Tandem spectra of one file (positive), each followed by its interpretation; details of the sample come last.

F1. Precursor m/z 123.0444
strong (>30%): 95.0493 [C6H7O+ (CO lost)] 96.0445 123.0443 [C7H7O2+ (precursor)]
medium (5-30%): 62.9904 67.0546 [C5H7+ (C2O2 lost)] 68.0499 70.0130 79.0181 [C5H3O+ (C2H4O lost)] 79.0545 [C6H7+ (CO2 lost)] 80.0497 81.0702 82.9451 83.0606 88.0232 91.8909 95.0856 96.0527 96.0810 100.0244 101.8986 105.0700 112.0397
Best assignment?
Composition C7H7O2+; not identified further. Possibly formed in the source. tR 0.4 min.

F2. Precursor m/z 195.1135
strong (>30%): 70.0655 [C4H8N+] 195.1134 [C10H15N2O2+ (precursor)]
medium (5-30%): 58.0657 [C3H8N+] 73.0288 [C3H5O2+] 89.0599 98.0602 [C5H8NO+ (C5H7NO lost)] 121.0287 [C7H5O2+ (C3H10N2 lost)] 133.0864 135.0443 [C8H7O2+ (C2H8N2 lost)] 138.0667
weak (<5%): 71.0688 107.0496 [C7H7O+ (C3H8N2O lost)] 125.9645 131.9516 136.0479 149.9620 150.0915 [C9H12NO+ (CH3NO lost)] 151.0393 152.1419 172.9777 178.1057 179.0708
Annotation?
Likely formula C10H14N2O2 ([M+H]+, ion C10H15N2O2+). Class: Carboxylic acids and derivatives. tR 0.9 min.
Candidates for C10H14N2O2 [M+H]+, with the chance of each: O=C1C2CCCN2C(=O)C2CCCN12: 50%; C=CCC1NC(=O)C2CCCN2C1=O: 4%; O=C1NC2(CCC2)C(=O)N2CCCC12: 3%; not listed: 43%

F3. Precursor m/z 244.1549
strong (>30%): 85.0286 [C4H5O2+]
medium (5-30%): 83.0496 [C5H7O+] 167.1075 [C10H15O2+ (C2H7NO2 lost)] 185.0819 [C9H13O4+ (C3H9N lost)] 186.0847 221.9323 244.1550 [C12H22NO4+ (precursor)]
weak (<5%): 57.0376 83.9727 102.0914 [C5H12NO+] 107.1124 115.0933 117.0714 140.8292 151.9997 170.0381 182.1181 [C10H16NO2+ (C2H6O2 lost)] 202.1084 [C9H16NO4+ (C3H6 lost)]
What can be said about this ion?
Composition C12H22NO4+; not identified further. Class: Fatty Acyls. tR 1.4 min.

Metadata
Species: Homo sapiens
Mass spectrometer: Q Exactive
Study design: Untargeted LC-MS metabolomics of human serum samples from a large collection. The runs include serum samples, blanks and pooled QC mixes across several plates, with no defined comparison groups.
Material: serum
Dataset: U19 T1000 Serum Untargeted Metabolomics
